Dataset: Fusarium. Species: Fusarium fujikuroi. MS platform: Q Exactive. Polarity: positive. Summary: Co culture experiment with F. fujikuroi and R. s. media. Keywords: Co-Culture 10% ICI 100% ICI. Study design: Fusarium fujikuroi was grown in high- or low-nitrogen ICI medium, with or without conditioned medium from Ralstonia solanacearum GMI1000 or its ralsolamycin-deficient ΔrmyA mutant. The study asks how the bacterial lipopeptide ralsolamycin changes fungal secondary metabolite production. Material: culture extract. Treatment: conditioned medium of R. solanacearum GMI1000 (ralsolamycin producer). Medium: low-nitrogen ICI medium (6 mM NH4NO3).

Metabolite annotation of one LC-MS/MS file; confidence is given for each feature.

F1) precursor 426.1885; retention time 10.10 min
strong (>30%): 337.1411 [C19H22NaO4+ (loss of C3H7NO2)]
medium (5-30%): 338.1443 355.2634 121.0652 [C8H9O+] 311.1619 [C18H24NaO3+ (loss of C4H5NO3)] 426.1876 [C22H29NNaO6+ (precursor)] 112.0374 [C3H7NNaO2+]
Assignment: C22H29NNaO6+; most likely C22H29NO6 as [M+Na]+. No structure assigned. (p = 0.96)

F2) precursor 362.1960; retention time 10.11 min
strong (>30%): 165.0911 [C10H13O2+ (loss of C10H15NO3)] 345.1697 [C20H25O5+ (loss of NH3)] 301.1436 [C18H21O4+ (loss of C2H7NO)]
medium (5-30%): 255.1379 [C17H19O2+ (loss of C3H9NO3)] 83.0499 [C5H7O+] 346.1733 283.1331 [C18H19O3+ (loss of C2H9NO2)] 181.0862 [C10H13O3+ (loss of C10H15NO2)] 166.0945 302.1469
Assignment: Ion formula C20H28NO5+; adduct and structure open. May be an in-source fragment. (p = 1.00)

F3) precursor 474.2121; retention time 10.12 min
strong (>30%): 130.1595 [C8H20N+] 396.1805 [C23H26NO5+ (loss of C2H6O3)] 265.1223 [C18H17O2+] 336.1595 [C21H22NO3+ (loss of C4H10O5)] 353.1752 [C22H25O4+ (loss of C3H7NO4)] 293.1176 [C19H17O3+ (loss of C6H15NO5)] 325.1430 [C20H21O4+ (loss of C5H11NO4)] 364.1550 [C22H22NO4+ (loss of C3H10O4)] 55.0189 [C3H3O+] 346.1430 [C22H20NO3+ (loss of C3H12O5)]
Assignment: C25H32NO8+; most likely C25H31NO8 as [M+H]+. No structure assigned. (p = 0.90)

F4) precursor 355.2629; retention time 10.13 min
strong (>30%): 355.2631 [C24H35O2+ (precursor)] 105.0705 [C8H9+]
medium (5-30%): 151.0391 101.0604 [C5H9O2+] 339.0870 339.1938 121.0652 [C8H9O+] 213.1642 [C16H21+ (loss of C8H14O2)] 107.0861 [C8H11+] 159.1172 [C12H15+ (loss of C12H20O2)]
Assignment: Ion formula C24H35O2+; adduct and structure open. May be an in-source fragment. (p = 1.00)

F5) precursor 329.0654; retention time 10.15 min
strong (>30%): 311.0551 [C17H11O6+ (loss of H2O)] 287.0551 [C15H11O6+ (loss of C2H2O)]
medium (5-30%): 312.0585 329.0657 [C17H13O7+ (precursor)] 288.0585
Assignment: C17H13O7+; most likely C17H12O7 as [M+H]+. No structure assigned. (p = 0.96)

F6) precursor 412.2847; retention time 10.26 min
strong (>30%): 353.2475 [C24H33O2+ (loss of C2H5NO)] 336.1597 337.2527 [C24H33O+ (loss of C2H5NO2)] 335.2377 [C24H31O+ (loss of C2H7NO2)] 412.2850 [C26H38NO3+ (precursor)] 211.1122 [C15H15O+]
medium (5-30%): 76.0403 [C2H6NO2+] 319.2425 [C24H31+ (loss of C2H7NO3)] 227.1433 [C16H19O+ (loss of C10H19NO2)] 209.1332 [C16H17+]
Assignment: Ion formula C26H38NO3+; adduct and structure open. May be an in-source fragment. (p = 0.98)

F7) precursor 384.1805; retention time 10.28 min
strong (>30%): 213.1276 [C15H17O+ (loss of C7H9NO4)] 384.1798 [C22H26NO5+ (precursor)] 241.1224 [C16H17O2+ (loss of C6H9NO3)] 100.1129 [C6H14N+] 115.0758 [C6H11O2+] 338.1753 [C21H24NO3+ (loss of CH2O2)] 185.1328 [C14H17+ (loss of C8H9NO5)] 366.1702 [C22H24NO4+ (loss of H2O)] 105.0705 [C8H9+] 306.1497 [C20H20NO2+ (loss of C2H6O3)]
Assignment: Ion formula C22H26NO5+; adduct and structure open. (p = 1.00)

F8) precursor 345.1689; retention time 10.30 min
strong (>30%): 299.1644 [C19H23O3+ (loss of CH2O2)] 165.0912 [C10H13O2+ (loss of C10H12O3)] 257.1535 [C17H21O2+ (loss of C3H4O3)]
medium (5-30%): 300.1677 109.0289 [C6H5O2+] 139.0757 [C8H11O2+] 239.1429 [C17H19O+ (loss of C3H6O4)] 83.0500 [C5H7O+] 258.1567 166.0945
Assignment: Ion formula C20H25O5+; adduct and structure open. (p = 1.00)
